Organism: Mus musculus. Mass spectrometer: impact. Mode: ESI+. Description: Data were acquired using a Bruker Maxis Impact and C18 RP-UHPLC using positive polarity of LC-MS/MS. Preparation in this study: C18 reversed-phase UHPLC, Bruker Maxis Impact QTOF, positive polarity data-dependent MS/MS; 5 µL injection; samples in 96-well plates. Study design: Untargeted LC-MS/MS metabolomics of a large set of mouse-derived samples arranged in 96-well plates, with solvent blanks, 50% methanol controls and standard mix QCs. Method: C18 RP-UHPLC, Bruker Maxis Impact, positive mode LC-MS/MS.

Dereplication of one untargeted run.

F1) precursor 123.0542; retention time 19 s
{"peaks": {"78.033": [29, "C5H4N+ loss of CH3NO"], "79.038": 3, "80.049": [100, "C5H6N+ loss of HNCO"], "81.052": 9, "96.044": [33, "C5H6NO+ loss of HCN"], "97.046": 2, "105.043": [4, "C6H5N2+ loss of H2O"], "106.028": [5, "C6H4NO+ loss of NH3"], "111.030": 8, "123.054": [89, "precursor"]}}
Call: Ion formula C6H7N2O+; adduct and structure open. Class: Pyridines and derivatives. Confidence 1.00.

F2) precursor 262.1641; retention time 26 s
{"peaks": {"85.028": [98, "C4H5O2+ loss of C8H19NO3"], "87.030": 14, "128.108": [14, "C7H14NO+ loss of C5H10O4"], "131.056": 31, "144.101": [21, "C7H14NO2+ loss of C5H10O3"], "145.049": [25, "C6H9O4+ loss of C6H15NO"], "182.116": [29, "C10H16NO2+ loss of C2H8O3"], "200.127": [100, "C10H18NO3+ loss of C2H6O2"], "228.121": [21, "C11H18NO4+ loss of CH6O"], "262.166": [35, "precursor"]}}
Call: [M+H]+ of CAR 5:0;O, C12H23NO5 (rule-based lipid annotation).

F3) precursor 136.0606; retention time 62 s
{"peaks": {"92.024": [5, "C4H2N3+ loss of CH4N2"], "109.049": [8, "C4H5N4+ loss of HCN"], "119.035": [100, "C5H3N4+ loss of NH3"], "120.037": 6, "136.060": [52, "precursor"]}}
Call: Ion formula C5H6N5+; adduct and structure open. Confidence 0.92.

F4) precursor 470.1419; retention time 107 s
{"peaks": {"120.043": [5, "C7H6NO+"], "176.057": 20, "295.093": 100, "296.093": 15, "313.102": 10, "314.111": 3, "323.090": 4, "327.115": 3, "341.101": 6}}
Call: C20H20N7O7+; most likely C20H19N7O7 as [M+H]+. No structure assigned. Class: Carboxylic acids and derivatives. Confidence 0.97.
Ranked candidates for C20H19N7O7 [M+H]+: N=c1nc(O)c2nc(CN(C=O)c3ccc(C(=O)NC(CCC(=O)O)C(=O)O)cc3)cnc2[nH]1 0.45; something else 0.55

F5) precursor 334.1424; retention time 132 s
{"peaks": {"84.044": [18, "C4H6NO+"], "104.052": [24, "C4H10NS+"], "110.071": [5, "C5H8N3+"], "116.069": [8, "C5H10NO2+"], "124.087": [4, "C6H10N3+"], "144.065": [100, "C6H10NO3+ loss of C7H14N2O2S"], "145.068": 11, "146.064": [15, "C6H12NOS+ loss of C7H12N2O4"], "149.058": [10, "C9H9O2+ loss of C4H15N3O3S"], "161.090": [20, "C6H13N2O3+ loss of C7H11NO2S"]}}
Call: C13H24N3O5S+; most likely C13H23N3O5S as [M+H]+. No structure assigned. Class: Carboxylic acids and derivatives. Confidence 0.98.
Ranked candidates for C13H23N3O5S [M+H]+: COC(=O)C(CCC(N)=O)NC(=O)C(CCSC)NC(C)=O (in silico) 0.19; something else 0.81

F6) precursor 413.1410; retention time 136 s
{"peaks": {"136.060": 100, "136.929": 5, "137.064": 8, "154.938": 5, "162.040": 31, "163.042": 3, "281.098": [13, "C10H13N6O4+ loss of C5H8O4"], "335.066": 4, "359.071": 5, "397.016": 7}}
Call: C15H20N6O8, [M+H]+: N6-Threonylcarbamoyladenosine or an isomer (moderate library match). CC(O)C(NC(=O)Nc1ncnc2c1ncn2C1OC(CO)C(O)C1O)C(=O)O. (Purine nucleosides)

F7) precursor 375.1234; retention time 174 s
{"peaks": {"172.083": 14, "200.078": 5, "214.093": 6, "216.072": 8, "243.082": [100, "C11H15O6+ loss of C6H4N4"], "244.087": 14, "285.091": 14, "339.101": 7, "357.113": [26, "C17H17N4O5+ loss of H2O"], "375.124": [22, "precursor"]}}
Call: C17H19N4O6+; most likely C17H18N4O6 as [M+H]+. No structure assigned. Class: Pteridines and derivatives. Confidence 0.95.
Ranked candidates for C17H18N4O6 [M+H]+: Cc1cc2nc3c(=O)[nH]c(=O)nc-3n(CC(O)C(O)C(=O)CO)c2cc1C 0.27; Cc1cc2nc3c(=O)[nH]c(=O)nc-3n(CC3OC(O)C(O)C3O)c2cc1C 0.06; something else 0.67

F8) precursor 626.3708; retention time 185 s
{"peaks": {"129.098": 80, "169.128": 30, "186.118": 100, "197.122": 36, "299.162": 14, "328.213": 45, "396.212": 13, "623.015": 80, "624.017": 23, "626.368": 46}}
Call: Not annotated.
